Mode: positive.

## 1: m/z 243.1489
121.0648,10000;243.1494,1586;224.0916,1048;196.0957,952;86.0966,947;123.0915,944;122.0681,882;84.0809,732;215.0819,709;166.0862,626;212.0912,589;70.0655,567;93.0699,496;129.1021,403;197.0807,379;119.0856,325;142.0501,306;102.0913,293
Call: Main product ions: 123.0915 C7H11N2+, 121.0648 C8H9O+, 86.0966 C5H12N+, 84.0809 C5H10N+. Composition C15H19N2O+; not identified further. RT 101 s.

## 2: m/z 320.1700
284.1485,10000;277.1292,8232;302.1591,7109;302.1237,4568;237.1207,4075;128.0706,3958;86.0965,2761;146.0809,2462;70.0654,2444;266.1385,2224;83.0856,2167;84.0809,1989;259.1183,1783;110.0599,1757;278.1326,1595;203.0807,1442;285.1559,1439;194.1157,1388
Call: Fragments: 284.1485 C14H22NO5+, 277.1292 C12H21O7+. Ion C14H26NO7+, likely [M+H]+ of C14H25NO7; structure open. RT 102 s.

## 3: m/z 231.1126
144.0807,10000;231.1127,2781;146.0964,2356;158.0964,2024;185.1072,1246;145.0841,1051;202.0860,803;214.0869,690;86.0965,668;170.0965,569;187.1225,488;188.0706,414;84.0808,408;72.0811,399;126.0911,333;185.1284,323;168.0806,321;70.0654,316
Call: Assigned ions: 185.1072 C12H13N2+, 158.0964 C11H12N+, 146.0964 C10H12N+, 144.0807 C10H10N+. Ion C13H15N2O2+, likely [M+H]+ of C13H14N2O2; structure open. RT 102 s.

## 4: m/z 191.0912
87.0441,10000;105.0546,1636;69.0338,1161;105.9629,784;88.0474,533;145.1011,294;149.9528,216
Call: Main product ions: 105.0546 C4H9O3+, 87.0441 C4H7O2+, 69.0338 C4H5O+. Ion C8H15O5+, likely [M+H]+ of C8H14O5; structure open. RT 103 s.
Possible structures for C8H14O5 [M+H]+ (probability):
  26% CC(O)CC(=O)OC(C)CC(=O)O
  74% not listed

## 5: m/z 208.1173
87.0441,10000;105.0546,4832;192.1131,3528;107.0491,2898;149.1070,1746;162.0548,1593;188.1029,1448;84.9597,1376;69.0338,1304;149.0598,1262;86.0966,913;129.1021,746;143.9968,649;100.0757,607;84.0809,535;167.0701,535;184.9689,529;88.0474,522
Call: Main product ions: 107.0491 C7H7O+, 105.0546 C4H9O3+, 87.0441 C4H7O2+, 69.0338 C4H5O+. Ion C8H18NO5+, likely [M+NH4]+ of C8H14O5; structure open. RT 103 s.
Possible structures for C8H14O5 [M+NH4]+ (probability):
  18% CC(O)CC(=O)OC(C)CC(=O)O
  3% 4-hydroxybutanoyl 3-hydroxybutanoate, CC(O)CC(=O)OC(=O)CCCO
  79% not listed

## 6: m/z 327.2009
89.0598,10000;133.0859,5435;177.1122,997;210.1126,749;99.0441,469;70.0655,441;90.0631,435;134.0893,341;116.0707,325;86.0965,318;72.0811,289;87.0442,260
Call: Main product ions: 133.0859 C6H13O3+, 89.0598 C4H9O2+. heptaethylene glycol, OCCOCCOCCOCCOCCOCCOCCO; C14H30O8, [M+H]+. No standard was run. Class: Organooxygen compounds. RT 112 s.
Possible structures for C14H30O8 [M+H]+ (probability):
  93% heptaethylene glycol, OCCOCCOCCOCCOCCOCCOCCO
  7% not listed

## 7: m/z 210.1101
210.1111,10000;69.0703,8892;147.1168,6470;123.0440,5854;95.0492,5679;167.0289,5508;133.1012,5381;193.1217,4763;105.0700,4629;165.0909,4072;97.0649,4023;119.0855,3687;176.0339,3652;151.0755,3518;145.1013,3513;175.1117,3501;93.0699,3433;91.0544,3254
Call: Composition C9H17NNaO3+; not identified further. Another ion of the same compound would help confirm this. RT 115 s.

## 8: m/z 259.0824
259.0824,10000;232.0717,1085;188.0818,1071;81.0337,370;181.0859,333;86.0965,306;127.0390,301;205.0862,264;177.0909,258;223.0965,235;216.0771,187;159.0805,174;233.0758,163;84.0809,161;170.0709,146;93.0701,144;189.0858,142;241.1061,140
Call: Fragment formulas: 232.0717 C11H10N3O3+, 216.0771 C11H10N3O2+, 188.0818 C10H10N3O+, 170.0709 C10H8N3+, 127.0390 C6H7O3+, 81.0337 C5H5O+. Ion C12H11N4O3+, likely [M+H]+ of C12H10N4O3; structure open. RT 116 s.

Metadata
Organism or sample type: Rattus norvegicus
Mass spectrometer: Q Exactive
Preparation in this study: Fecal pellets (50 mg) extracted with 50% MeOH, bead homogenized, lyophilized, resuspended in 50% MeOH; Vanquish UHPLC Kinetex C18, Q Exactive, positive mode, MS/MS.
Material: feces
Title: ONR RatStudy
Keywords: Sleep Deprivation
Repository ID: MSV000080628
